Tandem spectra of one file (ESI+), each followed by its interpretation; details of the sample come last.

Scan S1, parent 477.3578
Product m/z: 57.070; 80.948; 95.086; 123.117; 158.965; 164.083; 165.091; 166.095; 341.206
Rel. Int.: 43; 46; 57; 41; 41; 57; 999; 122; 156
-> Likely formula C29H48O5 ([M+H]+, ion C29H49O5+). Class: Prenol lipids. RT 5.9 min.
Structure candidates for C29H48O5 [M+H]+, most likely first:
  0.15 Cc1c(C)c2c(c(C)c1O)CCC(C)(CCCC(C)CCCC(C)(O)CCCC(C)C(=O)O)O2 (in silico)
  0.07 CC1=C(C)C(=O)C(CCC(C)(O)CCCC(C)CCCC(C)CCCC(C)C(=O)O)=C(C)C1=O
  0.78 none of these
Peaks:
  57.070 C4H9+
  95.086 C7H11+
  123.117 C9H15+
  165.091 C10H13O2+

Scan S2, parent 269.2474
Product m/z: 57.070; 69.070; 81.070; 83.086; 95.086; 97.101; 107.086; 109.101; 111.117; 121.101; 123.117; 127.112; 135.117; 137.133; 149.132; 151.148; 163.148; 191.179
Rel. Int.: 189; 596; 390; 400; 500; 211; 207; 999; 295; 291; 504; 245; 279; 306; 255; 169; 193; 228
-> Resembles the [M+H]+ spectrum of FA 18:1 (m/z 283.2632); the precursor differs by -CH2. Ion C17H33O2+, neutral C17H32O2. Reads as one CH2 fewer (demethylated form or lower homolog). The link is tentative. RT 5.7 min.
Peaks:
  57.070 C4H9+
  69.070 C5H9+
  81.070 C6H9+
  83.086 C6H11+
  95.086 C7H11+
  97.101 C7H13+
  107.086 C8H11+
  109.101 C8H13+
  111.117 C8H15+
  121.101 C9H13+
  123.117 C9H15+
  127.112 C8H15O+
  135.117 C10H15+
  137.133 C10H17+
  151.148 C11H19+
  191.179 C14H23+ (loss of C3H10O2)

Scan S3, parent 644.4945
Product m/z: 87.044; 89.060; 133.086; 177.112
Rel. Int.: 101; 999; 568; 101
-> Likely formula C32H66O11 ([M+NH4]+, ion C32H70NO11+). Class: Organooxygen compounds. RT 5.9 min.
Structure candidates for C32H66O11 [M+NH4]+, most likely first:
  0.37 CCCCCCCCCCCCOCCOCCOCCOCCOCCOCCOCCOCCOCCOCCO
  0.06 CC(C)CC(C)CC(CC(C)C)OCCOCCOCCOCCOCCOCCOCCOCCOCCOCCO
  0.04 CCCCCCCCCCC(C)OCCOCCOCCOCCOCCOCCOCCOCCOCCOCCO (in silico)
  0.53 none of these
Peaks:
  87.044 C4H7O2+
  89.060 C4H9O2+
  133.086 C6H13O3+
  177.112 C8H17O4+

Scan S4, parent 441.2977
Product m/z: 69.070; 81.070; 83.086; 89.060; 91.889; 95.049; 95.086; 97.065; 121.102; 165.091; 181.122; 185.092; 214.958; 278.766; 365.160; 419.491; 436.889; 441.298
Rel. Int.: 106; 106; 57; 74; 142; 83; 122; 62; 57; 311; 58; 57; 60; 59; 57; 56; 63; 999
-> Composition C26H42NaO4+; not identified further. Another ion of the same compound would help confirm this. RT 5.8 min.
Peaks:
  69.070 C5H9+
  81.070 C6H9+
  83.086 C6H11+
  95.049 C6H7O+
  95.086 C7H11+
  97.065 C6H9O+
  121.102 C9H13+
  165.091 C10H13O2+
  181.122 C11H17O2+
  441.298 precursor

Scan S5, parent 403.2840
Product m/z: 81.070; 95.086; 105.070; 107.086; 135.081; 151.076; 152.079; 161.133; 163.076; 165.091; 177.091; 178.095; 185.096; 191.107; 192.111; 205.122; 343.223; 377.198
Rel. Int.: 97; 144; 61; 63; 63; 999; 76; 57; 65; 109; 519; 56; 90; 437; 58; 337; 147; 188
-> Composition C25H39O4+; not identified further. Class: Prenol lipids. RT 5.7 min.
Peaks:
  81.070 C6H9+
  95.086 C7H11+
  105.070 C8H9+
  107.086 C8H11+
  135.081 C9H11O+
  151.076 C9H11O2+
  161.133 C12H17+
  163.076 C10H11O2+
  165.091 C10H13O2+
  177.091 C11H13O2+
  185.096 C13H13O+
  191.107 C12H15O2+
  205.122 C13H17O2+

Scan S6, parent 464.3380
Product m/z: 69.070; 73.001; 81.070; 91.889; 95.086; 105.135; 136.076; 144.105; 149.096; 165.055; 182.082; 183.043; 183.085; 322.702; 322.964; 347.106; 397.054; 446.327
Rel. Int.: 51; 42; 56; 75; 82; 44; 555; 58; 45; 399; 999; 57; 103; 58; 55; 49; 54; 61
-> Likely formula C27H45NO5 ([M+H]+, ion C27H46NO5+). Class: Carboxylic acids and derivatives. RT 5.5 min.
Peaks:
  69.070 C5H9+
  81.070 C6H9+
  95.086 C7H11+
  136.076 C8H10NO+
  149.096 C10H13O+
  165.055 C9H9O3+
  182.082 C9H12NO3+
  446.327 C27H44NO4+ (loss of H2O)

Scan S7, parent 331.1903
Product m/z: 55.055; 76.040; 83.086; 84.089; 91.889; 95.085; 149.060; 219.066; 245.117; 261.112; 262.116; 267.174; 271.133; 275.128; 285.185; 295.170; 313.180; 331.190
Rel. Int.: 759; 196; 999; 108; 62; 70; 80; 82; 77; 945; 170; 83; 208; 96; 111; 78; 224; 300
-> Likely formula C20H26O4 ([M+H]+, ion C20H27O4+). RT 5.6 min.
Structure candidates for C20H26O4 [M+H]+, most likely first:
  0.21 14-deoxycoleon U, CC(C)c1cc2c(c(O)c1O)C1(C)CCCC(C)(C)C1=C(O)C2=O
  0.08 CC(C)c1c(O)c(O)cc2c1C1(C)CCCC(C)(C)C1=C(O)C2=O
  0.71 none of these
Peaks:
  55.055 C4H7+
  83.086 C6H11+
  95.085 C7H11+
  149.060 C9H9O2+
  219.066 C12H11O4+
  245.117 C15H17O3+ (loss of C5H10O)
  261.112 C15H17O4+ (loss of C5H10)
  267.174 C19H23O+ (loss of CH2O2 + H2O)
  271.133 C17H19O3+ (loss of C3H8O)
  275.128 C16H19O4+ (loss of C4H8)
  285.185 C19H25O2+ (loss of CH2O2)
  295.170 C20H23O2+ (loss of 2 H2O)
  313.180 C20H25O3+ (loss of H2O)
  331.190 precursor
